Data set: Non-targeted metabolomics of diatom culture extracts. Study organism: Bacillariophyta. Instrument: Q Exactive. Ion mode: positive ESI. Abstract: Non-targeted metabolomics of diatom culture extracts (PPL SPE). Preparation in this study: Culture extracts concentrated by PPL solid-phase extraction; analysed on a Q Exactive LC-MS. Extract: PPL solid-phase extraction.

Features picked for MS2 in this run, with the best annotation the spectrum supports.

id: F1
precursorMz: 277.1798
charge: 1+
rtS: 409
83.0497; 456 C5H7O+
93.0704; 444 C7H9+
95.0860; 416 C7H11+
99.0445; 281 C5H7O2+
111.0807; 193 C7H11O+
119.0857; 196 C9H11+
123.0806; 190
125.0962; 1000 C8H13O+
135.0805; 218
153.0910; 756 C9H13O2+
157.1012; 230 C12H13+
159.1168; 185 C12H15+
161.0961; 348 C11H13O+
163.0753; 471 C10H11O2+
171.1167; 173 C13H15+
175.1117; 180 C12H15O+
217.1221; 420 C14H17O2+ (loss of C3H8O)
221.0807; 219
231.1377; 210 C15H19O2+ (loss of C2H6O)
245.1533; 400 C16H21O2+ (loss of CH4O)
259.1328; 302
277.1792; 370 precursor
//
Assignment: Ion formula C17H25O3+; adduct and structure open. (p = 1.00)

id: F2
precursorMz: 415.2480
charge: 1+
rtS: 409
83.0497; 728 C5H7O+
95.0496; 1000 C6H7O+
105.0703; 417 C8H9+
107.0859; 480 C8H11+
109.0651; 531 C7H9O+
111.0808; 459 C7H11O+
119.0858; 456 C9H11+
127.0755; 419 C7H11O2+
135.0805; 569
145.1012; 450
147.0804; 427 C10H11O+
149.0961; 554
153.0910; 871 C9H13O2+
157.1012; 433 C12H13+
161.0961; 519 C11H13O+
171.1167; 512 C13H15+
173.0960; 437 C12H13O+
187.1117; 592 C13H15O+
199.1118; 432 C14H15O+
213.1273; 538 C15H17O+
365.2112; 451 C24H29O3+ (loss of CH6O2)
383.2219; 571 C24H31O4+ (loss of CH4O)
//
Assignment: Ion formula C25H35O5+; adduct and structure open. (p = 1.00)

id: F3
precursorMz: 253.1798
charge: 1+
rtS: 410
81.0705; 1000 C6H9+
83.0861; 264 C6H11+
85.0653; 461 C5H9O+
97.0652; 217 C6H9O+
107.0859; 509 C8H11+
109.0651; 221 C7H9O+
109.1015; 197 C8H13+
119.0857; 183 C9H11+
121.1014; 238
125.0962; 187 C8H13O+
133.1012; 389
135.1169; 204 C10H15+
147.1168; 184 C11H15+
151.0390; 417
151.1117; 399 C10H15O+
159.1168; 307 C12H15+ (loss of C3H10O3)
175.1481; 177 C13H19+ (loss of C2H6O3)
177.1274; 244 C12H17O+ (loss of C3H8O2)
193.1587; 286 C13H21O+ (loss of C2H4O2)
207.1015; 563
235.1691; 379 C15H23O2+ (loss of H2O)
253.1797; 281 precursor
//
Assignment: Ion formula C15H25O3+; adduct and structure open. (p = 1.00)

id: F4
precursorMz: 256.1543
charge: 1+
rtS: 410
82.0293; 70 C4H4NO+
83.0861; 26
100.1124; 44 C6H14N+
105.0338; 24
114.0552; 174 C5H8NO2+
129.0547; 225 C6H9O3+
142.0498; 1000 C6H8NO3+
174.0761; 36
224.1279; 53 C12H18NO3+ (loss of CH4O)
256.1542; 325 precursor
//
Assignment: Ion formula C13H22NO4+; adduct and structure open. (p = 0.99)

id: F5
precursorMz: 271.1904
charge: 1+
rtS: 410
81.0704; 302 C6H9+
83.0860; 102 C6H11+
85.0652; 254 C5H9O+
97.0651; 102 C6H9O+
107.0857; 124 C8H11+
109.0650; 69 C7H9O+
109.1013; 57 C8H13+
121.1012; 74
123.1168; 66 C9H15+
133.1011; 145
135.1167; 90 C10H15+
147.1166; 71 C11H15+
151.1116; 69 C10H15O+
155.1064; 68 C9H15O2+
159.1166; 143 C12H15+
177.1272; 133 C12H17O+ (loss of C3H10O3)
193.1585; 162 C13H21O+ (loss of C2H6O3)
195.1377; 104 C12H19O2+ (loss of C3H8O2)
217.1584; 65 C15H21O+ (loss of 3 H2O)
223.1689; 142 C14H23O2+ (loss of CH4O2)
235.1689; 415 C15H23O2+ (loss of 2 H2O)
253.1794; 1000 C15H25O3+ (loss of H2O)
//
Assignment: Ion C15H27O4+, likely [M+H]+ of C15H26O4; structure open. (p = 0.94)

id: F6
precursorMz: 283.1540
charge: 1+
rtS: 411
107.0859; 583 C8H11+
111.0807; 316 C7H11O+
113.0600; 600 C6H9O2+
123.0806; 308
125.0962; 305 C8H13O+
129.0547; 238 C6H9O3+
137.0961; 197 C9H13O+
139.0390; 208 C7H7O3+
153.0910; 238 C9H13O2+
163.1117; 271 C11H15O+
165.0910; 230 C10H13O2+
177.1274; 213 C12H17O+
181.0860; 1000 C10H13O3+
181.1219; 434 C11H17O2+
199.1117; 217 C14H15O+ (loss of CH8O4)
205.1223; 345 C13H17O2+ (loss of C2H6O3)
207.1014; 257 C12H15O3+ (loss of C3H8O2)
223.1325; 892 C13H19O3+ (loss of C2H4O2)
225.1116; 354 C12H17O4+ (loss of C3H6O)
247.1325; 208 C15H19O3+ (loss of 2 H2O)
265.1426; 671 C15H21O4+ (loss of H2O)
283.1545; 225 precursor
//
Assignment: Ion formula C15H23O5+; adduct and structure open. (p = 1.00)

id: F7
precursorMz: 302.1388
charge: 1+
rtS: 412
93.0703; 43 C7H9+
94.0655; 43 C6H8N+
107.0858; 49 C8H11+
111.0807; 51 C7H11O+
120.0445; 810 C7H6NO+
121.0649; 47 C8H9O+
121.1013; 47
135.0804; 70
146.0599; 251 C9H8NO+
149.0961; 95
150.0994; 101
153.0909; 100 C9H13O2+
154.0942; 88
163.0752; 548 C10H11O2+
191.0701; 104 C11H11O3+
214.1222; 197 C14H16NO+ (loss of C3H4O3)
238.1224; 51 C16H16NO+ (loss of CH2O2 + H2O)
242.1172; 51 C15H16NO2+ (loss of C2H4O2)
256.1330; 561 C16H18NO2+ (loss of CH2O2)
274.2159; 69
284.1279; 270 C17H18NO3+ (loss of H2O)
302.1387; 1000 precursor
//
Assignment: Ion C17H20NO4+, likely [M+H]+ of C17H19NO4; structure open. (p = 0.85)

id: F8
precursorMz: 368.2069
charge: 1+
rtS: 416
81.0705; 281 C6H9+
97.0652; 398 C6H9O+
99.0445; 818 C5H7O2+
105.0702; 262 C8H9+
109.0651; 610 C7H9O+
119.0857; 471 C9H11+
121.0650; 294 C8H9O+
127.0755; 1000 C7H11O2+
133.1013; 612
137.0597; 404 C8H9O2+
161.0961; 713 C11H13O+
173.0809; 352 C8H13O4+
179.1066; 783 C11H15O2+
191.1066; 337 C12H15O2+
195.1015; 410 C11H15O3+
203.1066; 314 C13H15O2+
219.1014; 312 C13H15O3+
269.1534; 291 C18H21O2+ (loss of CH9NO4)
287.1640; 349 C18H23O3+ (loss of CH7NO3)
297.1484; 350 C19H21O3+ (loss of H9NO3)
315.1590; 599 C19H23O4+ (loss of 2 H2O + NH3)
333.1694; 745 C19H25O5+ (loss of H2O + NH3)
//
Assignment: Ion formula C19H30NO6+; adduct and structure open. (p = 1.00)

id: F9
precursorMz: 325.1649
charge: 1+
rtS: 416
81.0705; 193 C6H9+
83.0497; 78 C5H7O+
99.0809; 94 C6H11O+
109.0651; 255 C7H9O+
121.0650; 164 C8H9O+
127.0755; 1000 C7H11O2+
139.0754; 245 C8H11O2+
141.0910; 237 C8H13O2+
149.0598; 246 C9H9O2+
149.0961; 120
175.0753; 88 C11H11O2+
177.0910; 164 C11H13O2+
187.1117; 93 C13H15O+
205.1223; 117 C13H17O2+
219.1379; 87 C14H19O2+
229.1227; 90 C15H17O2+ (loss of C2H8O4)
233.1171; 502 C14H17O3+ (loss of C3H8O3)
247.1326; 243 C15H19O3+ (loss of C2H6O3)
275.1277; 308 C16H19O4+ (loss of CH6O2)
293.1379; 98 C16H21O5+ (loss of CH4O)
307.1538; 197 C17H23O5+ (loss of H2O)
325.1622; 188 precursor
//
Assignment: Ion C17H25O6+, likely [M+H]+ of C17H24O6; structure open. (p = 0.83)

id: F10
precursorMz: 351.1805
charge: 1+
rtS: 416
83.0497; 400 C5H7O+
95.0496; 394 C6H7O+
99.0445; 354 C5H7O2+
107.0859; 363 C8H11+
109.0651; 485 C7H9O+
119.0858; 341 C9H11+
121.0650; 385 C8H9O+
123.0806; 329
127.0755; 357 C7H11O2+
133.1013; 334
135.0805; 411
149.0962; 348
161.0961; 448 C11H13O+
163.0754; 382 C10H11O2+
179.1067; 323 C11H15O2+
191.1068; 344 C12H15O2+
203.1067; 393 C13H15O2+
205.1224; 330 C13H17O2+
315.1586; 439 C19H23O4+ (loss of 2 H2O)
316.1624; 582
333.1689; 646 C19H25O5+ (loss of H2O)
351.1783; 1000 precursor
//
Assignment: Ion formula C19H27O6+; adduct and structure open. (p = 0.97)

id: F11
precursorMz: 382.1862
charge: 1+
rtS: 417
83.0497; 141 C5H7O+
105.0702; 68 C8H9+
123.0806; 107
127.0754; 86 C7H11O2+
135.0804; 120
137.0597; 161 C8H9O2+
151.0753; 1000 C9H11O2+
169.0860; 88 C9H13O3+
191.1065; 134 C12H15O2+
219.1013; 82 C13H15O3+
231.1015; 123 C14H15O3+
237.1110; 96
241.1220; 95 C16H17O2+
259.1326; 91 C16H19O3+
283.1327; 83 C18H19O3+ (loss of CH9NO4)
285.1482; 99 C18H21O3+ (loss of CH7NO4)
287.1277; 121 C17H19O4+ (loss of C2H9NO3)
301.1434; 145 C18H21O4+ (loss of CH7NO3)
303.1588; 169 C18H23O4+ (loss of CH5NO3)
305.1381; 419 C17H21O5+ (loss of C2H7NO2)
329.1383; 203 C19H21O5+ (loss of 2 H2O + NH3)
347.1484; 192 C19H23O6+ (loss of H2O + NH3)
//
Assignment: Ion C19H28NO7+, likely [M+NH4]+ of C19H24O7; structure open. (p = 0.99)

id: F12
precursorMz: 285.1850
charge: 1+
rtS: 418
95.0496; 1000 C6H7O+
95.0860; 195 C7H11+
105.0703; 184 C8H9+
107.0859; 194 C8H11+
109.0652; 201 C7H9O+
119.0858; 302 C9H11+
121.1014; 231
123.0807; 263
131.0856; 211 C10H11+
133.1013; 284
149.0962; 302
159.1169; 180 C12H15+
161.0961; 178 C11H13O+
171.1168; 303 C13H15+
175.1119; 252 C12H15O+
183.1167; 453 C14H15+
189.1274; 356 C13H17O+ (loss of C6H8O)
190.1352; 190 C13H18O+•
197.1327; 238 C15H17+ (loss of C4H8O2)
201.1275; 247 C14H17O+ (loss of C5H8O)
244.0910; 415
285.1852; 944 precursor
//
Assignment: Ion formula C19H25O2+; adduct and structure open. (p = 1.00)

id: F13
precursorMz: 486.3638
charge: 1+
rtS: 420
87.0811; 20
97.0653; 29
99.0809; 51 C6H11O+
101.0602; 125 C5H9O2+
101.0965; 47 C6H13O+
103.0758; 597 C5H11O2+
115.0757; 180 C6H11O2+
117.0913; 1000 C6H13O2+
131.0704; 87 C6H11O3+
159.1018; 23
161.1173; 296 C8H17O3+
175.1329; 363 C9H19O3+
219.1591; 156 C11H23O4+
233.1747; 81 C12H25O4+
237.1698; 38
277.2010; 55
295.2114; 54 C14H31O6+
411.2956; 23
469.3372; 106 C23H49O9+ (loss of NH3)
//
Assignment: Ion C23H52NO9+, likely [M+NH4]+ of C23H48O9; structure open. (p = 0.99)

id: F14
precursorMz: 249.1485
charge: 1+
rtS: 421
83.0497; 131 C5H7O+
107.0858; 493 C8H11+
119.0857; 160 C9H11+
121.1013; 158
123.0806; 141
125.0599; 458 C7H9O2+
125.0962; 1000 C8H13O+
145.1011; 347
147.0804; 193 C10H11O+
161.0960; 183 C11H13O+ (loss of C4H8O2)
161.1324; 145 C12H17+ (loss of C3H4O3)
163.1116; 328 C11H15O+ (loss of C4H6O2)
173.0961; 187 C12H13O+ (loss of C3H8O2)
189.1273; 310 C13H17O+ (loss of C2H4O2)
191.1066; 457 C12H15O2+ (loss of C3H6O)
203.1064; 231 C13H15O2+ (loss of C2H6O)
203.1429; 276 C14H19O+ (loss of CH2O2)
207.0765; 151
213.1272; 250 C15H17O+ (loss of 2 H2O)
221.1533; 136 C14H21O2+ (loss of CO)
231.1378; 345 C15H19O2+ (loss of H2O)
249.1484; 698 precursor
//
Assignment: Ion formula C15H21O3+; adduct and structure open. (p = 1.00)

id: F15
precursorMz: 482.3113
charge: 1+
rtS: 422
95.0497; 213 C6H7O+
107.0859; 176 C8H11+
111.0808; 195 C7H11O+
135.0805; 175
145.1013; 227
149.0962; 279
151.0754; 225 C9H11O2+
153.0911; 521 C9H13O2+
157.1012; 169 C12H13+
171.1167; 262 C13H15+
173.0962; 346 C12H13O+
191.1067; 455 C12H15O2+
195.1172; 167 C15H15+
199.1118; 177 C14H15O+
213.1274; 535 C15H17O+
217.1225; 191 C14H17O2+
231.1380; 1000 C15H19O2+
307.1693; 239
325.1797; 226
365.2111; 411 C24H29O3+
383.2219; 514 C24H31O4+ (loss of C2H13NO3)
450.2398; 255
//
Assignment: Ion C26H44NO7+, likely [M+NH4]+ of C26H40O7; structure open. (p = 0.90)

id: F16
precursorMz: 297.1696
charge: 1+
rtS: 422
95.0860; 51 C7H11+
97.0652; 80 C6H9O+
105.0702; 36
107.0858; 54 C8H11+
109.0651; 47 C7H9O+
113.0600; 38
123.0806; 100
135.0804; 29
141.0909; 177 C8H13O2+
149.0961; 46
151.0754; 31
157.0858; 34
169.0858; 1000 C9H13O3+
169.1217; 39
179.1066; 29
215.1271; 33
221.1170; 130 C13H17O3+ (loss of C3H8O2)
233.1534; 32
239.1271; 43 C13H19O4+ (loss of C3H6O)
261.1480; 29
279.1586; 167 C16H23O4+ (loss of H2O)
297.1685; 114 precursor
//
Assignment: Ion formula C16H25O5+; adduct and structure open. (p = 1.00).
Possible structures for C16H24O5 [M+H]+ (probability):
- 10% CCC1C(=O)OC2OC3(C)CCC4C(C)CCC1C24OO3
- 3% CC1CCC2C(C)(C)C(=O)OC3OC4(C)CCC1C32OO4
- 87% something else

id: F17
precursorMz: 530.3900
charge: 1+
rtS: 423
87.0447; 50 C4H7O2+
87.0810; 37
89.0603; 225 C4H9O2+
95.0497; 44 C6H7O+
97.0654; 44 C6H9O+
99.0810; 45 C6H11O+
101.0602; 239 C5H9O2+
101.0966; 51 C6H13O+
103.0758; 1000 C5H11O2+
115.0757; 189 C6H11O2+
117.0913; 613 C6H13O2+
131.0705; 48 C6H11O3+
147.1017; 163 C7H15O3+
159.1018; 32
161.1173; 457 C8H17O3+
175.1330; 177 C9H19O3+
205.1434; 90 C10H21O4+
219.1591; 198 C11H23O4+
263.1855; 37
277.2011; 53 C14H29O5+
339.2377; 31
513.3641; 69 C25H53O10+ (loss of NH3)
//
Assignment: Ion C25H56NO10+, likely [M+NH4]+ of C25H52O10; structure open. Class: Organooxygen compounds. (p = 0.96)

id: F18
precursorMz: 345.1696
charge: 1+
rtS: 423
83.0497; 108 C5H7O+
121.1013; 350
147.0804; 113 C10H11O+
147.1167; 98 C11H15+
149.0960; 99
151.0753; 95 C9H11O2+
171.1167; 114 C13H15+
173.0960; 108 C12H13O+
175.0752; 1000 C11H11O2+
189.1273; 175 C13H17O+
201.0908; 115 C13H13O2+
213.1272; 148 C15H17O+
217.1220; 80 C14H17O2+
225.0911; 103 C15H13O2+
231.1377; 143 C15H19O2+
243.1013; 87 C15H15O3+
245.0807; 97 C14H13O4+
253.0856; 183
271.0966; 90 C16H15O4+ (loss of C4H10O)
299.1642; 74 C19H23O3+ (loss of CH2O2)
327.1593; 214 C20H23O4+ (loss of H2O)
345.1694; 240 precursor
//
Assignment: Ion formula C20H25O5+; adduct and structure open. (p = 1.00)

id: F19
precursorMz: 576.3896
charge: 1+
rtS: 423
81.0705; 43 C6H9+
83.0497; 43 C5H7O+
91.0547; 41 C7H7+
93.0704; 77 C7H9+
95.0496; 75 C6H7O+
95.0860; 47 C7H11+
96.0449; 47 C5H6NO+
105.0703; 67 C8H9+
107.0859; 66 C8H11+
114.0553; 269 C5H8NO2+
119.0859; 67 C9H11+
121.1013; 76
131.0856; 60 C10H11+
132.0657; 58 C5H10NO3+
133.1013; 55
145.1013; 50
149.0961; 60
167.1067; 147 C10H15O2+
490.3161; 50 C28H44NO6+ (loss of C5H10O)
540.3688; 83 C33H50NO5+ (loss of 2 H2O)
558.3793; 1000 C33H52NO6+ (loss of H2O)
576.3899; 622 precursor
//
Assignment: Ion formula C33H54NO7+; adduct and structure open. (p = 1.00)

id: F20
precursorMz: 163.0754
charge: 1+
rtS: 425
79.0548; 63 C6H7+ (loss of C4H4O2)
81.0341; 12
91.0547; 193 C7H7+ (loss of C3H4O2)
93.0703; 57 C7H9+ (loss of C3H2O2)
95.0496; 98 C6H7O+ (loss of C4H4O)
103.0546; 23 C8H7+ (loss of C2H4O2)
105.0702; 39 C8H9+ (loss of C2H2O2)
107.0494; 40 C7H7O+ (loss of C3H4O)
107.0858; 161 C8H11+ (loss of C2O2)
109.0287; 19 C6H5O2+ (loss of C4H6)
109.0650; 19 C7H9O+ (loss of C3H2O)
115.0545; 38 C9H7+ (loss of CH4O2)
117.0701; 147 C9H9+ (loss of CH2O2)
119.0493; 132 C8H7O+ (loss of C2H4O)
121.0649; 293 C8H9O+ (loss of C2H2O)
121.1011; 11
135.0804; 397
145.0648; 67 C10H9O+ (loss of H2O)
145.1010; 15
148.0517; 8
163.0752; 1000 precursor
//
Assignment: Ion formula C10H11O2+; adduct and structure open. (p = 1.00)

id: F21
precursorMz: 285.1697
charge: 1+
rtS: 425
83.0860; 240 C6H11+
95.0495; 226 C6H7O+
107.0858; 168 C8H11+
109.0650; 128 C7H9O+
113.0599; 257 C6H9O2+
119.0857; 120 C9H11+
121.1013; 213
147.1167; 120 C11H15+
153.0909; 165 C9H13O2+
161.1323; 168 C12H17+
163.1116; 151 C11H15O+
167.1065; 143 C10H15O2+
179.1429; 132 C12H19O+
189.1273; 145 C13H17O+ (loss of C2H8O4)
191.1065; 201 C12H15O2+ (loss of C3H10O3)
207.1378; 198 C13H19O2+ (loss of C2H6O3)
209.1170; 237 C12H17O3+ (loss of C3H8O2)
221.1534; 480 C14H21O2+ (loss of CH2O2 + H2O)
225.1482; 917 C13H21O3+ (loss of C2H4O2)
227.1272; 231 C12H19O4+ (loss of C3H6O)
249.1482; 562 C15H21O3+ (loss of 2 H2O)
267.1586; 1000 C15H23O4+ (loss of H2O)
//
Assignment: Ion C15H25O5+, likely [M+H]+ of C15H24O5; structure open. (p = 0.95)

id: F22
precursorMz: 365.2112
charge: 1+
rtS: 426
83.0497; 190 C5H7O+
95.0496; 371 C6H7O+
109.0651; 195 C7H9O+
111.0807; 262 C7H11O+
121.0650; 156 C8H9O+
127.0755; 174 C7H11O2+
135.0805; 203
153.0910; 535 C9H13O2+
157.1012; 370 C12H13+
159.0804; 235 C11H11O+
171.1167; 235 C13H15+
183.1168; 155 C14H15+
195.1168; 330 C15H15+
199.1117; 555 C14H15O+
200.1195; 298 C14H16O+•
205.1221; 177 C13H17O2+
211.1117; 646 C15H15O+
213.1273; 1000 C15H17O+
223.1117; 154 C16H15O+
239.1429; 194 C17H19O+
263.1432; 160 C19H19O+
365.2116; 596 precursor
//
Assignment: Ion formula C24H29O3+; adduct and structure open. (p = 1.00)

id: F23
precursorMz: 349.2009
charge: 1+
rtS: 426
83.0497; 545 C5H7O+
95.0496; 292 C6H7O+
107.0858; 387 C8H11+
109.0651; 309 C7H9O+
113.0600; 240 C6H9O2+
119.0857; 287 C9H11+
121.0650; 346 C8H9O+
135.0805; 1000
145.1011; 228
147.0804; 420 C10H11O+
149.0597; 270 C9H9O2+
153.0909; 244 C9H13O2+
159.1168; 294 C12H15+
163.0753; 604 C10H11O2+
165.0910; 285 C10H13O2+
173.0961; 369 C12H13O+
187.1116; 519 C13H15O+
205.1222; 607 C13H17O2+
215.1066; 335 C14H15O2+
219.1376; 238 C14H19O2+
299.1640; 479 C19H23O3+ (loss of CH6O2)
331.1565; 228
//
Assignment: Ion C20H29O5+, likely [M+H]+ of C20H28O5; structure open. (p = 0.86)

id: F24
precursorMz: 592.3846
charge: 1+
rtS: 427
83.0498; 17
93.0704; 19
95.0497; 35 C6H7O+
107.0859; 18
109.0653; 20
121.1014; 19
122.0967; 70 C8H12N+
135.0805; 19
140.1071; 763 C8H14NO+
147.0805; 16
149.0962; 38
153.0912; 23
167.1069; 24
285.1851; 19
514.3523; 20
532.3639; 49 C31H50NO6+ (loss of C2H4O2)
556.3641; 19
574.3743; 116 C33H52NO7+ (loss of H2O)
592.3854; 1000 precursor
//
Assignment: Ion formula C33H54NO8+; adduct and structure open. (p = 0.91)

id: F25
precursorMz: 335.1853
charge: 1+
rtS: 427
83.0496; 122 C5H7O+
93.0702; 156 C7H9+
95.0858; 170 C7H11+
115.0390; 124 C5H7O3+
121.0648; 1000 C8H9O+
127.0753; 101 C7H11O2+
135.0803; 279
149.0959; 194
159.1165; 131 C12H15+
181.0856; 544 C10H13O3+
187.1114; 280 C13H15O+
201.1271; 193 C14H17O+
203.1427; 127 C14H19O+
205.1220; 936 C13H17O2+
215.1065; 89 C14H15O2+
225.1272; 89 C16H17O+
243.1375; 353 C16H19O2+ (loss of C3H8O3)
253.1582; 98 C18H21O+ (loss of CH6O4)
271.1686; 354 C18H23O2+ (loss of CH2O2 + H2O)
289.1791; 138 C18H25O3+ (loss of CH2O2)
299.1636; 173 C19H23O3+ (loss of 2 H2O)
317.1741; 835 C19H25O4+ (loss of H2O)
//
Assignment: Ion formula C19H27O5+; adduct and structure open. (p = 0.99)
